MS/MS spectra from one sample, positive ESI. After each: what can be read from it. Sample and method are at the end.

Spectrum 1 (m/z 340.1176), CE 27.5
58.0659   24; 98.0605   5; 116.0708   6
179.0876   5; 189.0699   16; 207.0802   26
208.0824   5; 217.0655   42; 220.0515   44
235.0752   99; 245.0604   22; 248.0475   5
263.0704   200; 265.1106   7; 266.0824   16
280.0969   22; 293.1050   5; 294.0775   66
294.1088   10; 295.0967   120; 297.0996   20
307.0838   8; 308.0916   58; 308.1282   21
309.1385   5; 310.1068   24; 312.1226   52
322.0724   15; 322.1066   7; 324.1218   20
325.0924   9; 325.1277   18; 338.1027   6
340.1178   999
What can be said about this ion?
Composition C19H18NO5+; not identified further.
Fragment ions: 340.1178 = C19H18NO5+ (precursor) | 312.1226 = C18H18NO4+ loss of CO | 310.1068 = C18H16NO4+ loss of CH2O | 308.0916 = C18H14NO4+ loss of CH4O | 295.0967 = C18H15O4+ loss of CH3NO | 294.0775 = C17H12NO4+ loss of C2H6O | 280.0969 = C17H14NO3+ loss of C2H4O2 | 266.0824 = C16H12NO3+ loss of C3H6O2 | 263.0704 = C17H11O3+ loss of C2H7NO2 | 245.0604 = C17H9O2+ loss of C2H9NO3 | 235.0752 = C16H11O2+ loss of C3H7NO3 | 220.0515 = C15H8O2+• | 217.0655 = C16H9O+ loss of C3H9NO4 | 207.0802 = C15H11O+ loss of C4H7NO4 | 189.0699 = C15H9+ loss of C4H9NO5 | 58.0659 = C3H8N+

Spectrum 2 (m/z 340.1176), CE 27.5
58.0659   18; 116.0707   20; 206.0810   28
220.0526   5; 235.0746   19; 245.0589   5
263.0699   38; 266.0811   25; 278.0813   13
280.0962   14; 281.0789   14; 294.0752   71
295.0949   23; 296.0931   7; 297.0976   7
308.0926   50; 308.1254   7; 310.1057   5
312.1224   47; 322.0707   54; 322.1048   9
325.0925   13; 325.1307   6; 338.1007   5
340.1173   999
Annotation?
Composition C19H18NO5+; not identified further.
Fragment ions: 340.1173 = C19H18NO5+ (precursor) | 312.1224 = C18H18NO4+ loss of CO | 308.0926 = C18H14NO4+ loss of CH4O | 296.0931 = C17H14NO4+ loss of C2H4O | 294.0752 = C17H12NO4+ loss of C2H6O | 280.0962 = C17H14NO3+ loss of C2H4O2 | 278.0813 = C17H12NO3+ loss of C2H6O2 | 266.0811 = C16H12NO3+ loss of C3H6O2 | 263.0699 = C17H11O3+ loss of C2H7NO2 | 245.0589 = C17H9O2+ loss of C2H9NO3 | 235.0746 = C16H11O2+ loss of C3H7NO3 | 206.0810 = C11H12NO3+ loss of C8H6O2 | 116.0707 = C5H10NO2+ | 58.0659 = C3H8N+

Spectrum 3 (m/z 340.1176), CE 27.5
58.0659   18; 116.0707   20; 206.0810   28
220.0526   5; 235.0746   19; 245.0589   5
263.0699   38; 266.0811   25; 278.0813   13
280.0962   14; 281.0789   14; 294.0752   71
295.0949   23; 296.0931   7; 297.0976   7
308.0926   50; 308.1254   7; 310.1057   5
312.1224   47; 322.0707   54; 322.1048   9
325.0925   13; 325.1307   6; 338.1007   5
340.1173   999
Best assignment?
Composition C19H18NO5+; not identified further.
Fragment ions: 340.1173 = C19H18NO5+ (precursor) | 312.1224 = C18H18NO4+ loss of CO | 308.0926 = C18H14NO4+ loss of CH4O | 296.0931 = C17H14NO4+ loss of C2H4O | 294.0752 = C17H12NO4+ loss of C2H6O | 280.0962 = C17H14NO3+ loss of C2H4O2 | 278.0813 = C17H12NO3+ loss of C2H6O2 | 266.0811 = C16H12NO3+ loss of C3H6O2 | 263.0699 = C17H11O3+ loss of C2H7NO2 | 245.0589 = C17H9O2+ loss of C2H9NO3 | 235.0746 = C16H11O2+ loss of C3H7NO3 | 206.0810 = C11H12NO3+ loss of C8H6O2 | 116.0707 = C5H10NO2+ | 58.0659 = C3H8N+

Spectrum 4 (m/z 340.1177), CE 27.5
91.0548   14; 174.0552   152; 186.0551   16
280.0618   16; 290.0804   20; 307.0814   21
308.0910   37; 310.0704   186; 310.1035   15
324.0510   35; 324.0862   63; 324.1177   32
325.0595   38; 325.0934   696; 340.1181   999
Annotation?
Level 4: C19H17NO5 | [M+H]+.
Fragment ions: 340.1181 = C19H18NO5+ (precursor) | 325.0934 = C18H15NO5+• | 324.0862 = C18H14NO5+ loss of CH4 | 310.0704 = C17H12NO5+ loss of C2H6 | 308.0910 = C18H14NO4+ loss of CH4O | 174.0552 = C10H8NO2+ loss of C9H10O3

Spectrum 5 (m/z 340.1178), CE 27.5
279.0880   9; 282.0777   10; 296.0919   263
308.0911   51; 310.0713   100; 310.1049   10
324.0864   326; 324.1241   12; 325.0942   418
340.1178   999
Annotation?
Composition C19H18NO5+; not identified further.
Fragment ions: 340.1178 = C19H18NO5+ (precursor) | 325.0942 = C18H15NO5+• | 324.0864 = C18H14NO5+ loss of CH4 | 310.0713 = C17H12NO5+ loss of C2H6 | 308.0911 = C18H14NO4+ loss of CH4O | 296.0919 = C17H14NO4+ loss of C2H4O

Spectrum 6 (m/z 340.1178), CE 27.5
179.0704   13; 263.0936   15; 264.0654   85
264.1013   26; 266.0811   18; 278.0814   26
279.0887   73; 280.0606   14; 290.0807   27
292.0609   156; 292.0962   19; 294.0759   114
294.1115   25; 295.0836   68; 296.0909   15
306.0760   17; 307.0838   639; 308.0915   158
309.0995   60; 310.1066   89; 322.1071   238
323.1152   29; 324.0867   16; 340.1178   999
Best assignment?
Likely formula C19H17NO5 ([M+H]+, ion C19H18NO5+).
Fragment ions: 340.1178 = C19H18NO5+ (precursor) | 322.1071 = C19H16NO4+ loss of H2O | 310.1066 = C18H16NO4+ loss of CH2O | 308.0915 = C18H14NO4+ loss of CH4O | 307.0838 = C18H13NO4+• | 295.0836 = C17H13NO4+• | 294.0759 = C17H12NO4+ loss of C2H6O | 292.0609 = C17H10NO4+ loss of C2H8O | 290.0807 = C18H12NO3+ loss of CH6O2 | 279.0887 = C17H13NO3+• | 278.0814 = C17H12NO3+ loss of C2H6O2 | 264.1013 = C17H14NO2+ loss of C2H4O3 | 264.0654 = C16H10NO3+ loss of C3H8O2

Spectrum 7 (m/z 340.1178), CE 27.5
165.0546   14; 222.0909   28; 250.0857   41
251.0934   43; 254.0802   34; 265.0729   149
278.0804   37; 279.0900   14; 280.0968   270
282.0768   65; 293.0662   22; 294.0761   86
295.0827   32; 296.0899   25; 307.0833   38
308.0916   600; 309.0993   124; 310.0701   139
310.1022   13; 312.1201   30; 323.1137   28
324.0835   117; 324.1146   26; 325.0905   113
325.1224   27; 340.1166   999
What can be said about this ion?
Likely formula C19H17NO5 ([M+H]+, ion C19H18NO5+).
Fragment ions: 340.1166 = C19H18NO5+ (precursor) | 310.0701 = C17H12NO5+ loss of C2H6 | 309.0993 = C18H15NO4+• | 308.0916 = C18H14NO4+ loss of CH4O | 294.0761 = C17H12NO4+ loss of C2H6O | 282.0768 = C16H12NO4+ loss of C3H6O | 280.0968 = C17H14NO3+ loss of C2H4O2 | 278.0804 = C17H12NO3+ loss of C2H6O2 | 265.0729 = C16H11NO3+• | 250.0857 = C16H12NO2+ loss of C3H6O3 | 222.0909 = C15H12NO+ loss of C4H6O4

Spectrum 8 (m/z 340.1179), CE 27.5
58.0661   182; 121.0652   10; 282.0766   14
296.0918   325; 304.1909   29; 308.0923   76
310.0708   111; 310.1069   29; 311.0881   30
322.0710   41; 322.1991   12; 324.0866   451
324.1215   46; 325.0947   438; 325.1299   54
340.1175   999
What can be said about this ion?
Composition C19H18NO5+; not identified further.
Fragment ions: 340.1175 = C19H18NO5+ (precursor) | 325.0947 = C18H15NO5+• | 324.0866 = C18H14NO5+ loss of CH4 | 310.1069 = C18H16NO4+ loss of CH2O | 310.0708 = C17H12NO5+ loss of C2H6 | 308.0923 = C18H14NO4+ loss of CH4O | 296.0918 = C17H14NO4+ loss of C2H4O | 58.0661 = C3H8N+

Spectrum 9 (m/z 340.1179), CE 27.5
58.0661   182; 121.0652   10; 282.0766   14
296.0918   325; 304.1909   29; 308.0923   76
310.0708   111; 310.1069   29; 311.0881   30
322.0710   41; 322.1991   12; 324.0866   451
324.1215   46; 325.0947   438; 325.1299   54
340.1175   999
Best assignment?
Composition C19H18NO5+; not identified further.
Fragment ions: 340.1175 = C19H18NO5+ (precursor) | 325.0947 = C18H15NO5+• | 324.0866 = C18H14NO5+ loss of CH4 | 310.1069 = C18H16NO4+ loss of CH2O | 310.0708 = C17H12NO5+ loss of C2H6 | 308.0923 = C18H14NO4+ loss of CH4O | 296.0918 = C17H14NO4+ loss of C2H4O | 58.0661 = C3H8N+

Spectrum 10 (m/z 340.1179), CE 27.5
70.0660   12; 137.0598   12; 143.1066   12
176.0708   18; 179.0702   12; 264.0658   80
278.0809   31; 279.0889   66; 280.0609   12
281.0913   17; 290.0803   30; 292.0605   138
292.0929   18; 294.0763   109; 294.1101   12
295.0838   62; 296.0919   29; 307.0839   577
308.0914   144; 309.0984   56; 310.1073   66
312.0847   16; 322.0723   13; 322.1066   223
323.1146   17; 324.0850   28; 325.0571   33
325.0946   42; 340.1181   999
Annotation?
Likely formula C19H17NO5 ([M+H]+, ion C19H18NO5+).
Fragment ions: 340.1181 = C19H18NO5+ (precursor) | 322.1066 = C19H16NO4+ loss of H2O | 310.1073 = C18H16NO4+ loss of CH2O | 308.0914 = C18H14NO4+ loss of CH4O | 307.0839 = C18H13NO4+• | 296.0919 = C17H14NO4+ loss of C2H4O | 295.0838 = C17H13NO4+• | 294.0763 = C17H12NO4+ loss of C2H6O | 292.0605 = C17H10NO4+ loss of C2H8O | 290.0803 = C18H12NO3+ loss of CH6O2 | 279.0889 = C17H13NO3+• | 278.0809 = C17H12NO3+ loss of C2H6O2 | 264.0658 = C16H10NO3+ loss of C3H8O2

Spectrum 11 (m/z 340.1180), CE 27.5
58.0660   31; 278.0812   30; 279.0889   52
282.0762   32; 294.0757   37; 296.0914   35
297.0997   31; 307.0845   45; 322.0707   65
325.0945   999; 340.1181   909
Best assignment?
Likely formula C19H17NO5 ([M+H]+, ion C19H18NO5+).
Fragment ions: 340.1181 = C19H18NO5+ (precursor) | 325.0945 = C18H15NO5+•

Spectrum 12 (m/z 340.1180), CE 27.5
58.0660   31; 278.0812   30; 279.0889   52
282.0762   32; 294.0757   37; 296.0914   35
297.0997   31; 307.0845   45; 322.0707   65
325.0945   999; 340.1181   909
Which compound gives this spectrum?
Likely formula C19H17NO5 ([M+H]+, ion C19H18NO5+).
Fragment ions: 340.1181 = C19H18NO5+ (precursor) | 325.0945 = C18H15NO5+•

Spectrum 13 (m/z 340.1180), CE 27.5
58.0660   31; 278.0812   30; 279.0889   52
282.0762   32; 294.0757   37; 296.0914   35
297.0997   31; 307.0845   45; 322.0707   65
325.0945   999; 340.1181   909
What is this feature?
Likely formula C19H17NO5 ([M+H]+, ion C19H18NO5+).
Fragment ions: 340.1181 = C19H18NO5+ (precursor) | 325.0945 = C18H15NO5+•

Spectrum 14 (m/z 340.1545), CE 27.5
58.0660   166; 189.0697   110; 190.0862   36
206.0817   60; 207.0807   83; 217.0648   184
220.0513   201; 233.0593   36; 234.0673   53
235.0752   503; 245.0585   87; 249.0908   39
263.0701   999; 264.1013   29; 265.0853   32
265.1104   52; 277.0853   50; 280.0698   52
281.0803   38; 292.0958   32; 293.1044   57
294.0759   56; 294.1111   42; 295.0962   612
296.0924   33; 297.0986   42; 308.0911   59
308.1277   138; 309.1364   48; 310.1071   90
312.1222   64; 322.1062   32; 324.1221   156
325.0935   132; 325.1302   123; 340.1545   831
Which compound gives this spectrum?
Composition C20H22NO4+; not identified further.
Fragment ions: 340.1545 = C20H22NO4+ (precursor) | 325.1302 = C19H19NO4+• | 324.1221 = C19H18NO4+ loss of CH4 | 312.1222 = C18H18NO4+ loss of C2H4 | 310.1071 = C18H16NO4+ loss of C2H6 | 308.1277 = C19H18NO3+ loss of CH4O | 295.0962 = C18H15O4+ loss of C2H7N | 277.0853 = C18H13O3+ loss of C2H9NO | 263.0701 = C17H11O3+ loss of C3H11NO | 235.0752 = C16H11O2+ loss of C4H11NO2 | 220.0513 = C15H8O2+• | 207.0807 = C15H11O+ loss of C5H11NO3 | 206.0817 = C11H12NO3+ loss of C9H10O | 189.0697 = C15H9+ loss of C5H13NO4 | 58.0660 = C3H8N+

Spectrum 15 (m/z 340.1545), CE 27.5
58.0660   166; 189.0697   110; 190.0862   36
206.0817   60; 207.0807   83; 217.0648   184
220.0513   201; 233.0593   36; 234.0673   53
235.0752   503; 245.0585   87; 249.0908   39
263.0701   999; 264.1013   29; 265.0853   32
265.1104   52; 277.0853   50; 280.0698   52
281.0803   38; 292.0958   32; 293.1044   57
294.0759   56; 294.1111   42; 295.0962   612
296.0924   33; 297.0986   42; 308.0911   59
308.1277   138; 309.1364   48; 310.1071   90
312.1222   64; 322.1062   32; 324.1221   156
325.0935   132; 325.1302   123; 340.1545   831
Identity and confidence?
Composition C20H22NO4+; not identified further.
Fragment ions: 340.1545 = C20H22NO4+ (precursor) | 325.1302 = C19H19NO4+• | 324.1221 = C19H18NO4+ loss of CH4 | 312.1222 = C18H18NO4+ loss of C2H4 | 310.1071 = C18H16NO4+ loss of C2H6 | 308.1277 = C19H18NO3+ loss of CH4O | 295.0962 = C18H15O4+ loss of C2H7N | 277.0853 = C18H13O3+ loss of C2H9NO | 263.0701 = C17H11O3+ loss of C3H11NO | 235.0752 = C16H11O2+ loss of C4H11NO2 | 220.0513 = C15H8O2+• | 207.0807 = C15H11O+ loss of C5H11NO3 | 206.0817 = C11H12NO3+ loss of C9H10O | 189.0697 = C15H9+ loss of C5H13NO4 | 58.0660 = C3H8N+

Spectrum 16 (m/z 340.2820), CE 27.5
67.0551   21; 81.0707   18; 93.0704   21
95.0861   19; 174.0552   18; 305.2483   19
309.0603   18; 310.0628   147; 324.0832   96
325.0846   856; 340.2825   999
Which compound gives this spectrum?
Unassigned.

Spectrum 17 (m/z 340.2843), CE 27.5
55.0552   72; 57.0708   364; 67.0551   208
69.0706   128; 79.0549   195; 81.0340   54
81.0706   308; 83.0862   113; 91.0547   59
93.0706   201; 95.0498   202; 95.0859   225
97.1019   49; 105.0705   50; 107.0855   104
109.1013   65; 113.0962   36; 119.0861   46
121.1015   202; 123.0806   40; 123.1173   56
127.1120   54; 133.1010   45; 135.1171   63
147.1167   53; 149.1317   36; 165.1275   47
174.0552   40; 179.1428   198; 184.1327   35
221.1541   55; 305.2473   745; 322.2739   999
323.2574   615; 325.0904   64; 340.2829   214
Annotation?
Composition C20H38NO3+; not identified further.
Fragment ions: 340.2829 = C20H38NO3+ (precursor) | 323.2574 = C20H35O3+ loss of NH3 | 322.2739 = C20H36NO2+ loss of H2O | 305.2473 = C20H33O2+ loss of H2O + NH3 | 179.1428 = C12H19O+ loss of C8H19NO2 | 165.1275 = C11H17O+ loss of C9H21NO2 | 147.1167 = C11H15+ loss of C9H23NO3 | 135.1171 = C10H15+ | 133.1010 = C10H13+ | 127.1120 = C8H15O+ | 123.1173 = C9H15+ | 123.0806 = C8H11O+ | 121.1015 = C9H13+ | 119.0861 = C9H11+ | 109.1013 = C8H13+ | 107.0855 = C8H11+ | 105.0705 = C8H9+ | 97.1019 = C7H13+ | 95.0859 = C7H11+ | 95.0498 = C6H7O+ | 93.0706 = C7H9+ | 91.0547 = C7H7+ | 83.0862 = C6H11+ | 81.0706 = C6H9+ | 81.0340 = C5H5O+ | 79.0549 = C6H7+ | 69.0706 = C5H9+ | 67.0551 = C5H7+ | 57.0708 = C4H9+ | 55.0552 = C4H7+

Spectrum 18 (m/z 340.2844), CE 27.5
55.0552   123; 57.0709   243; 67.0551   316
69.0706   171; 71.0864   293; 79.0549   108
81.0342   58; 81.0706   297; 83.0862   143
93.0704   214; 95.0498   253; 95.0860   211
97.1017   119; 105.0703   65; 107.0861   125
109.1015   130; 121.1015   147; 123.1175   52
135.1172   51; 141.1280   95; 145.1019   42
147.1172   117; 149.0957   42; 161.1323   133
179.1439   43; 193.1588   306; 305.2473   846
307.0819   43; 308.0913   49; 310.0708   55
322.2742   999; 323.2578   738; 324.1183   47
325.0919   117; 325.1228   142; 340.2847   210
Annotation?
Composition C20H38NO3+; not identified further.
Fragment ions: 340.2847 = C20H38NO3+ (precursor) | 323.2578 = C20H35O3+ loss of NH3 | 322.2742 = C20H36NO2+ loss of H2O | 305.2473 = C20H33O2+ loss of H2O + NH3 | 193.1588 = C13H21O+ loss of C7H17NO2 | 179.1439 = C12H19O+ loss of C8H19NO2 | 161.1323 = C12H17+ loss of C8H21NO3 | 149.0957 = C10H13O+ loss of C10H25NO2 | 147.1172 = C11H15+ loss of C9H23NO3 | 145.1019 = C11H13+ loss of C9H25NO3 | 141.1280 = C9H17O+ loss of C11H21NO2 | 135.1172 = C10H15+ | 123.1175 = C9H15+ | 121.1015 = C9H13+ | 109.1015 = C8H13+ | 107.0861 = C8H11+ | 105.0703 = C8H9+ | 97.1017 = C7H13+ | 95.0860 = C7H11+ | 95.0498 = C6H7O+ | 93.0704 = C7H9+ | 83.0862 = C6H11+ | 81.0706 = C6H9+ | 81.0342 = C5H5O+ | 79.0549 = C6H7+ | 71.0864 = C5H11+ | 69.0706 = C5H9+ | 67.0551 = C5H7+ | 57.0709 = C4H9+ | 55.0552 = C4H7+

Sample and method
Organism listed for the study: Coptis chinensis
Acquired on: Q Exactive
Dataset: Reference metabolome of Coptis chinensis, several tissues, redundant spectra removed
